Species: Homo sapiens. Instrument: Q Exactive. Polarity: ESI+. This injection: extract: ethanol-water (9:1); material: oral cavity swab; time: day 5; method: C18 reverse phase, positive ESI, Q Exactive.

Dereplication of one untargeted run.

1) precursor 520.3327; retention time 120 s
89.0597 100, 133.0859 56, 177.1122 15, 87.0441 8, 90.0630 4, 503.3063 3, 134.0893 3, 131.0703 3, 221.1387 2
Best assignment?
Neutral formula C22H46O12 ([M+NH4]+); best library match undecaethylene glycol, SMILES OCCOCCOCCOCCOCCOCCOCCOCCOCCOCCOCCO.
Peak assignments: 87.0441: C4H7O2+; 89.0597: C4H9O2+; 131.0703: C6H11O3+; 133.0859: C6H13O3+; 177.1122: C8H17O4+; 221.1387: C10H21O5+; 503.3063: C22H47O12+

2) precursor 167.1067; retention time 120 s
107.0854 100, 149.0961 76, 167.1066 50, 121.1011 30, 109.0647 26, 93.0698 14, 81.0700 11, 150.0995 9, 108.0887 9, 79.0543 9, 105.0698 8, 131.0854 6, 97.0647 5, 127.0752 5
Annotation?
Composition C10H15O2+; not identified further.
Peak assignments: 79.0543: C6H7+; 81.0700: C6H9+; 93.0698: C7H9+; 97.0647: C6H9O+; 105.0698: C8H9+; 107.0854: C8H11+; 109.0647: C7H9O+; 127.0752: C7H11O2+; 131.0854: C10H11+; 149.0961: C10H13O+; 167.1066: precursor

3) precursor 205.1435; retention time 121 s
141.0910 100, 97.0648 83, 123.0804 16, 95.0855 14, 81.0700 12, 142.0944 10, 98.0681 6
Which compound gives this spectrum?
Ion C10H21O4+, likely [M+H]+ of C10H20O4; structure open.
Peak assignments: 81.0700: C6H9+; 95.0855: C7H11+; 97.0648: C6H9O+; 141.0910: C8H13O2+

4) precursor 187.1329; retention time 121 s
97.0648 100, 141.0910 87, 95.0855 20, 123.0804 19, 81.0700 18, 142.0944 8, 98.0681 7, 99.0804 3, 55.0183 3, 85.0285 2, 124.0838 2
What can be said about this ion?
Ion C10H19O3+, likely [M+H]+ of C10H18O3; structure open.
Ranked candidates for C10H18O3 [M+H]+: ethyl 3-(oxan-3-yl)propanoate, CCOC(=O)CCC1CCCOC1: 0.09; ethyl 2-(2-methyloxan-4-yl)acetate, CCOC(=O)CC1CCOC(C)C1: 0.04; not listed: 0.87
Peak assignments: 81.0700: C6H9+; 95.0855: C7H11+; 97.0648: C6H9O+; 141.0910: C8H13O2+

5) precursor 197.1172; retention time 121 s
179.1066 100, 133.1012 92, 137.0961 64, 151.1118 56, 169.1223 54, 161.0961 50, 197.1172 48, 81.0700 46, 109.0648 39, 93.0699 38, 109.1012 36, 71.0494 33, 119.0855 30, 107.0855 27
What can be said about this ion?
Composition C11H17O3+; not identified further.
Peak assignments: 71.0494: C4H7O+; 81.0700: C6H9+; 93.0699: C7H9+; 107.0855: C8H11+; 109.0648: C7H9O+; 109.1012: C8H13+; 119.0855: C9H11+; 133.1012: C10H13+; 137.0961: C9H13O+; 151.1118: C10H15O+; 161.0961: C11H13O+; 169.1223: C10H17O2+; 179.1066: C11H15O2+; 197.1172: precursor

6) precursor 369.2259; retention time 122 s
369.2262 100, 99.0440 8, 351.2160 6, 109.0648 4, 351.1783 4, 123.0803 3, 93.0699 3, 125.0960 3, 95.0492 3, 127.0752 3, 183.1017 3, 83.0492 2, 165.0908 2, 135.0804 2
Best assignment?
Tentative composition C20H33O6+.
Peak assignments: 83.0492: C5H7O+; 93.0699: C7H9+; 95.0492: C6H7O+; 99.0440: C5H7O2+; 109.0648: C7H9O+; 127.0752: C7H11O2+; 165.0908: C10H13O2+; 183.1017: C10H15O3+; 351.2160: C20H31O5+; 369.2262: precursor

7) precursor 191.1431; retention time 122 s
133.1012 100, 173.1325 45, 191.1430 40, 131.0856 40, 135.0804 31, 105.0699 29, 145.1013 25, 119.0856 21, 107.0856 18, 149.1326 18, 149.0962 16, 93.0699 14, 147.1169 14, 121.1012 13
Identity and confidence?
Composition C13H19O+; not identified further.
Peak assignments: 93.0699: C7H9+; 105.0699: C8H9+; 107.0856: C8H11+; 119.0856: C9H11+; 131.0856: C10H11+; 133.1012: C10H13+; 145.1013: C11H13+; 147.1169: C11H15+; 149.0962: C10H13O+; 149.1326: C11H17+; 173.1325: C13H17+; 191.1430: precursor

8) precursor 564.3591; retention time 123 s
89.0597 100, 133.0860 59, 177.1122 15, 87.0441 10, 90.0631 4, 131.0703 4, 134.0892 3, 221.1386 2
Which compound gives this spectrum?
Level 2: dodecaethylene glycol | C24H50O13 | [M+NH4]+ | OCCOCCOCCOCCOCCOCCOCCOCCOCCOCCOCCOCCO.
Peak assignments: 87.0441: C4H7O2+; 89.0597: C4H9O2+; 131.0703: C6H11O3+; 133.0860: C6H13O3+; 177.1122: C8H17O4+; 221.1386: C10H21O5+

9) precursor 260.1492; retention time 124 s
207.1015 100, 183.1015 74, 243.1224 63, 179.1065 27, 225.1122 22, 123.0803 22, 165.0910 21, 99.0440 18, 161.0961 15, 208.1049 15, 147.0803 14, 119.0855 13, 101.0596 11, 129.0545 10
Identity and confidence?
Composition C12H22NO5+; not identified further.
Peak assignments: 99.0440: C5H7O2+; 101.0596: C5H9O2+; 119.0855: C9H11+; 129.0545: C6H9O3+; 147.0803: C10H11O+; 161.0961: C11H13O+; 165.0910: C10H13O2+; 179.1065: C11H15O2+; 183.1015: C10H15O3+; 207.1015: C12H15O3+; 225.1122: C12H17O4+; 243.1224: C12H19O5+

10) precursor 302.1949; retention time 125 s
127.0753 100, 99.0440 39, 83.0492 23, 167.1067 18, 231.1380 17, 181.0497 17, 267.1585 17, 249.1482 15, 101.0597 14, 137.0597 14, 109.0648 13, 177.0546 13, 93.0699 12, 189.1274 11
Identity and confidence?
Ion C15H28NO5+, likely [M+NH4]+ of C15H24O5; structure open.
Ranked candidates for C15H24O5 [M+NH4]+: 14-hydroxypentadecane-2,5,8,11-tetrone, CC(=O)CCC(=O)CCC(=O)CCC(=O)CCC(C)O: 0.15; not listed: 0.85
Peak assignments: 83.0492: C5H7O+; 93.0699: C7H9+; 99.0440: C5H7O2+; 101.0597: C5H9O2+; 109.0648: C7H9O+; 127.0753: C7H11O2+; 137.0597: C8H9O2+; 167.1067: C10H15O2+; 189.1274: C13H17O+; 231.1380: C15H19O2+; 249.1482: C15H21O3+; 267.1585: C15H23O4+

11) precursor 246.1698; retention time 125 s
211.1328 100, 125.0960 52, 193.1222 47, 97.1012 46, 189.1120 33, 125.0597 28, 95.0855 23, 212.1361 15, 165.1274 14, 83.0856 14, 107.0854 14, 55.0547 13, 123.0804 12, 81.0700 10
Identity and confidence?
Ion C12H24NO4+, likely [M+NH4]+ of C12H20O4; structure open.
Peak assignments: 55.0547: C4H7+; 81.0700: C6H9+; 83.0856: C6H11+; 95.0855: C7H11+; 97.1012: C7H13+; 107.0854: C8H11+; 125.0597: C7H9O2+; 165.1274: C11H17O+; 189.1120: C9H17O4+; 193.1222: C12H17O2+; 211.1328: C12H19O3+

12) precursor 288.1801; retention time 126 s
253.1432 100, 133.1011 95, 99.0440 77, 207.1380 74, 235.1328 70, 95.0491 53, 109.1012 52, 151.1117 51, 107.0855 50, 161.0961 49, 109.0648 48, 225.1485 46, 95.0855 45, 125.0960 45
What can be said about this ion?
Ion C14H26NO5+, likely [M+NH4]+ of C14H22O5; structure open.
Peak assignments: 95.0491: C6H7O+; 95.0855: C7H11+; 99.0440: C5H7O2+; 107.0855: C8H11+; 109.0648: C7H9O+; 109.1012: C8H13+; 133.1011: C10H13+; 151.1117: C10H15O+; 161.0961: C11H13O+; 207.1380: C13H19O2+; 225.1485: C13H21O3+; 235.1328: C14H19O3+; 253.1432: C14H21O4+

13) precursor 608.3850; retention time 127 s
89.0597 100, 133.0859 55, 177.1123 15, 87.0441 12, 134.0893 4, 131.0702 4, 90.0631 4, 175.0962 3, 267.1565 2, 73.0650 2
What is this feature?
C26H54O14, [M+NH4]+: HO-PEG13-OH or an isomer (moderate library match). OCCOCCOCCOCCOCCOCCOCCOCCOCCOCCOCCOCCOCCO.
Peak assignments: 73.0650: C4H9O+; 87.0441: C4H7O2+; 89.0597: C4H9O2+; 133.0859: C6H13O3+; 177.1123: C8H17O4+

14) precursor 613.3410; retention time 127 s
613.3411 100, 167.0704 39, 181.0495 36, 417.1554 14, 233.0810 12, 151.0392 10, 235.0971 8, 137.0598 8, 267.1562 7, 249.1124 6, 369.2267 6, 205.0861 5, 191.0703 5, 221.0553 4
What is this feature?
Best structure, with high confidence: HO-PEG13-OH, OCCOCCOCCOCCOCCOCCOCCOCCOCCOCCOCCOCCOCCO (C26H54O14, [M+Na]+). Class: Organooxygen compounds. Another ion of the same compound would help confirm this.
Peak assignments: 137.0598: C8H9O2+; 151.0392: C8H7O3+; 167.0704: C9H11O3+; 181.0495: C9H9O4+; 191.0703: C11H11O3+; 205.0861: C12H13O3+; 233.0810: C13H13O4+; 235.0971: C13H15O4+; 249.1124: C14H17O4+; 613.3411: precursor

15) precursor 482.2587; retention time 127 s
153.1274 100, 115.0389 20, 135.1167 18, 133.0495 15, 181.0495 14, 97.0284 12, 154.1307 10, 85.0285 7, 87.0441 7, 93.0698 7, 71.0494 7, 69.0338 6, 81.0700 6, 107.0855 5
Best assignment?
Ion C21H40NO11+, likely [M+NH4]+ of C21H36O11; structure open.
Ranked candidates for C21H36O11 [M+NH4]+: C=CC1(C)CCC(C(C)(C)OC2OC(COC3OCC(O)(CO)C3O)C(O)C(O)C2O)O1: 0.13; CC1(C)C2CCC(O)(COC3OC(COC4OCC(O)(CO)C4O)C(O)C(O)C3O)C1C2: 0.04; CC1(C)OC2(C)CCC1CC2OC1OC(COC2OCC(O)(CO)C2O)C(O)C(O)C1O: 0.04; Linalool oxide D 3-[apiosyl-(1->6)-glucoside], C=CC1(C)CCC(OC2OC(COC3OCC(O)(CO)C3O)C(O)C(O)C2O)C(C)(C)O1: 0.04; not listed: 0.75
Peak assignments: 69.0338: C4H5O+; 71.0494: C4H7O+; 81.0700: C6H9+; 85.0285: C4H5O2+; 87.0441: C4H7O2+; 93.0698: C7H9+; 97.0284: C5H5O2+; 107.0855: C8H11+; 115.0389: C5H7O3+; 133.0495: C5H9O4+; 135.1167: C10H15+; 153.1274: C10H17O+; 181.0495: C9H9O4+

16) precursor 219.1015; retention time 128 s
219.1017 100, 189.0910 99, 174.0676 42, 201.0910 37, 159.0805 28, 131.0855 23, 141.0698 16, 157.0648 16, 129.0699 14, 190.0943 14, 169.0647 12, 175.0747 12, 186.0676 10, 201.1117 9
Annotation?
Composition C13H15O3+; not identified further.
Peak assignments: 129.0699: C10H9+; 131.0855: C10H11+; 141.0698: C11H9+; 157.0648: C11H9O+; 159.0805: C11H11O+; 169.0647: C12H9O+; 174.0676: C11H10O2+•; 175.0747: C11H11O2+; 189.0910: C12H13O2+; 201.0910: C13H13O2+; 219.1017: precursor

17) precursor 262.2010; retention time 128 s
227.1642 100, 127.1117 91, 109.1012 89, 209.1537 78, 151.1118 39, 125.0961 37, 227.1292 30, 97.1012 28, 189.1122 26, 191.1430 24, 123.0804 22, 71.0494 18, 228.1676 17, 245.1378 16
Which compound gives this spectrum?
Ion C13H28NO4+, likely [M+NH4]+ of C13H24O4; structure open.
Ranked candidates for C13H24O4 [M+NH4]+: CC(=O)CCC(O)C1(C)CCC(C(C)(C)O)O1: 0.11; not listed: 0.89
Peak assignments: 71.0494: C4H7O+; 97.1012: C7H13+; 109.1012: C8H13+; 127.1117: C8H15O+; 151.1118: C10H15O+; 189.1122: C9H17O4+; 191.1430: C13H19O+; 209.1537: C13H21O2+; 227.1642: C13H23O3+

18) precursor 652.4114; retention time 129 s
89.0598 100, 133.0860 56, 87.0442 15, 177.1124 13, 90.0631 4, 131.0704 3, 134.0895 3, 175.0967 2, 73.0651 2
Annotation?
C28H58O15, [M+NH4]+: HO-PEG14-OH or an isomer (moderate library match). OCCOCCOCCOCCOCCOCCOCCOCCOCCOCCOCCOCCOCCOCCO.
Peak assignments: 73.0651: C4H9O+; 87.0442: C4H7O2+; 89.0598: C4H9O2+; 131.0704: C6H11O3+; 133.0860: C6H13O3+; 175.0967: C8H15O4+; 177.1124: C8H17O4+

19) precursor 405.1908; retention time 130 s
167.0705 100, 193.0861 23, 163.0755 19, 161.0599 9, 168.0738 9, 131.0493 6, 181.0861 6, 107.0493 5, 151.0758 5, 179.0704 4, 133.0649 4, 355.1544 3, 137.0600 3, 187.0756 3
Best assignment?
Composition C22H29O7+; not identified further.
Peak assignments: 107.0493: C7H7O+; 131.0493: C9H7O+; 151.0758: C9H11O2+; 161.0599: C10H9O2+; 163.0755: C10H11O2+; 167.0705: C9H11O3+; 179.0704: C10H11O3+; 181.0861: C10H13O3+; 193.0861: C11H13O3+

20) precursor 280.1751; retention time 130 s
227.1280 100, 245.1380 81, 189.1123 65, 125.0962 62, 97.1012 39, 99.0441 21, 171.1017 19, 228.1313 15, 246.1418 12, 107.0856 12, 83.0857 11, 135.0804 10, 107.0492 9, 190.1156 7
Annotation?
Ion C12H26NO6+, likely [M+NH4]+ of C12H22O6; structure open.
Peak assignments: 83.0857: C6H11+; 97.1012: C7H13+; 99.0441: C5H7O2+; 107.0492: C7H7O+; 107.0856: C8H11+; 171.1017: C9H15O3+; 189.1123: C9H17O4+; 227.1280: C12H19O4+; 245.1380: C12H21O5+

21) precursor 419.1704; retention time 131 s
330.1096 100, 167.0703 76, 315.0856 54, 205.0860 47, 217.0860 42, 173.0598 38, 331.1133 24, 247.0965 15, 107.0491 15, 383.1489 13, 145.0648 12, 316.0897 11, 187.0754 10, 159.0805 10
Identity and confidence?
Formula C22H26O8, ion [M+H]+. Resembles syringaresinol (COc1cc(C2OCC3C(c4cc(OC)c(O)c(OC)c4)OCC23)cc(OC)c1O) but not peak for peak; possibly an isomer.
Peak assignments: 107.0491: C7H7O+; 145.0648: C10H9O+; 167.0703: C9H11O3+; 173.0598: C11H9O2+; 187.0754: C12H11O2+; 205.0860: C12H13O3+; 217.0860: C13H13O3+; 247.0965: C14H15O4+; 315.0856: C17H15O6+; 330.1096: C18H18O6+•

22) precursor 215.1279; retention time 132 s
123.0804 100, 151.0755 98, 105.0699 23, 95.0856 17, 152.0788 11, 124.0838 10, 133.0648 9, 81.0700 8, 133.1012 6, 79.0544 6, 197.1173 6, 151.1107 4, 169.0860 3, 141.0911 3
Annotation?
Ion C11H19O4+, likely [M+H]+ of C11H18O4; structure open.
Ranked candidates for C11H18O4 [M+H]+: COC(=O)CCC=CCCCC(=O)OC (in silico): 0.11; dimethyl 2-(4-methylpent-4-enyl)propanedioate, C=C(C)CCCC(C(=O)OC)C(=O)OC: 0.09; dimethyl (Z)-3-methyloct-2-enedioate, COC(=O)C=C(C)CCCCC(=O)OC: 0.04; not listed: 0.76
Peak assignments: 79.0544: C6H7+; 81.0700: C6H9+; 95.0856: C7H11+; 105.0699: C8H9+; 133.0648: C9H9O+; 133.1012: C10H13+; 151.0755: C9H11O2+; 197.1173: C11H17O3+

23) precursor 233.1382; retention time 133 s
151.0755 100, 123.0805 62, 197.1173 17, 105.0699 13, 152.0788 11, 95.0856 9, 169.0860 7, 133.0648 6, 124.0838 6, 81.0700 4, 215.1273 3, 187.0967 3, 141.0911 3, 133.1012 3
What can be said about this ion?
Ion C11H21O5+, likely [M+H]+ of C11H20O5; structure open.
Peak assignments: 81.0700: C6H9+; 95.0856: C7H11+; 105.0699: C8H9+; 133.0648: C9H9O+; 151.0755: C9H11O2+; 169.0860: C9H13O3+; 197.1173: C11H17O3+

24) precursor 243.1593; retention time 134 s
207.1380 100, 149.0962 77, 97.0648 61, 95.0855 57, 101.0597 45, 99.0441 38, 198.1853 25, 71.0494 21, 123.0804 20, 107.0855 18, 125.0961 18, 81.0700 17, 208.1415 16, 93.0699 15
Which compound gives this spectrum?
Ion C13H23O4+, likely [M+H]+ of C13H22O4; structure open.
Peak assignments: 71.0494: C4H7O+; 81.0700: C6H9+; 93.0699: C7H9+; 95.0855: C7H11+; 97.0648: C6H9O+; 99.0441: C5H7O2+; 101.0597: C5H9O2+; 107.0855: C8H11+; 149.0962: C10H13O+; 207.1380: C13H19O2+

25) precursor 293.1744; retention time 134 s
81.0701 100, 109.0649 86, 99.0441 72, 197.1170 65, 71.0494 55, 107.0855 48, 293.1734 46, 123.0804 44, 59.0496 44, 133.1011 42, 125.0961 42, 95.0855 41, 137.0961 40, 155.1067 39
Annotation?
Composition C17H25O4+; not identified further.
Peak assignments: 59.0496: C3H7O+; 71.0494: C4H7O+; 81.0701: C6H9+; 95.0855: C7H11+; 99.0441: C5H7O2+; 107.0855: C8H11+; 109.0649: C7H9O+; 133.1011: C10H13+; 137.0961: C9H13O+; 155.1067: C9H15O2+; 197.1170: C11H17O3+; 293.1734: precursor

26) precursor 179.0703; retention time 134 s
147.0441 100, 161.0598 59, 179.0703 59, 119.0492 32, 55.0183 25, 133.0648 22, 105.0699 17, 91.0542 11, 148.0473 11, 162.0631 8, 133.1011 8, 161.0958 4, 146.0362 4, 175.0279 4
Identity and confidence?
Coniferyl aldehyde, C10H10O3, [M+H]+, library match (level 2). SMILES COc1cc(C=CC=O)ccc1O.
Peak assignments: 55.0183: C3H3O+; 91.0542: C7H7+ benzyl/tropylium; 105.0699: C8H9+; 119.0492: C8H7O+; 133.0648: C9H9O+; 147.0441: C9H7O2+ coumaroyl acylium; 161.0598: C10H9O2+; 179.0703: precursor

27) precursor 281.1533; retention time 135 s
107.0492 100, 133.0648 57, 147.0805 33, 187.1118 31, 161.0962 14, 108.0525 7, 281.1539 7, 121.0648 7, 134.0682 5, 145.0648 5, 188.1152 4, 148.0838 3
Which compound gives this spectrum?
Composition C19H21O2+; not identified further.
Peak assignments: 107.0492: C7H7O+; 121.0648: C8H9O+; 133.0648: C9H9O+; 145.0648: C10H9O+; 147.0805: C10H11O+; 161.0962: C11H13O+; 187.1118: C13H15O+; 281.1539: precursor

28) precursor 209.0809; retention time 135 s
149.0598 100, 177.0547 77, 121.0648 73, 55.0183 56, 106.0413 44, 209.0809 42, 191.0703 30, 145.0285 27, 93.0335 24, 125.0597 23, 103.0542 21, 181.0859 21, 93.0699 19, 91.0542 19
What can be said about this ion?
[M+H]+ of C11H12O4. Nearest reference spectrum Sinapaldehyde, COc1cc(C=CC=O)cc(OC)c1O; the fit is partial, so an isomer is as likely.
Peak assignments: 55.0183: C3H3O+; 91.0542: C7H7+; 93.0699: C7H9+; 103.0542: C8H7+; 121.0648: C8H9O+; 145.0285: C9H5O2+; 149.0598: C9H9O2+; 177.0547: C10H9O3+; 191.0703: C11H11O3+; 209.0809: precursor

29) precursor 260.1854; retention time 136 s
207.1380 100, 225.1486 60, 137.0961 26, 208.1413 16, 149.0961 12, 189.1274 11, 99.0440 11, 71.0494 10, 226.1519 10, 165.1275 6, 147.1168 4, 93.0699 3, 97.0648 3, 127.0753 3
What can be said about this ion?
Ion C13H26NO4+, likely [M+NH4]+ of C13H22O4; structure open.
Peak assignments: 71.0494: C4H7O+; 99.0440: C5H7O2+; 137.0961: C9H13O+; 147.1168: C11H15+; 149.0961: C10H13O+; 165.1275: C11H17O+; 189.1274: C13H17O+; 207.1380: C13H19O2+; 225.1486: C13H21O3+

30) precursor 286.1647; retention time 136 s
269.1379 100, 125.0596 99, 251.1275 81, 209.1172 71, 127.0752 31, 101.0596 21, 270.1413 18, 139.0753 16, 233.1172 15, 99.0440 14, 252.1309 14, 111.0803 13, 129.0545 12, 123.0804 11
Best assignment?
Ion C14H24NO5+, likely [M+NH4]+ of C14H20O5; structure open.
Ranked candidates for C14H20O5 [M+NH4]+: CC1(C2CCC(C3(C)CCC(=O)O3)O2)CCC(=O)O1: 0.47; not listed: 0.53
Peak assignments: 99.0440: C5H7O2+; 101.0596: C5H9O2+; 111.0803: C7H11O+; 125.0596: C7H9O2+; 127.0752: C7H11O2+; 129.0545: C6H9O3+; 139.0753: C8H11O2+; 209.1172: C12H17O3+; 233.1172: C14H17O3+; 251.1275: C14H19O4+; 269.1379: C14H21O5+
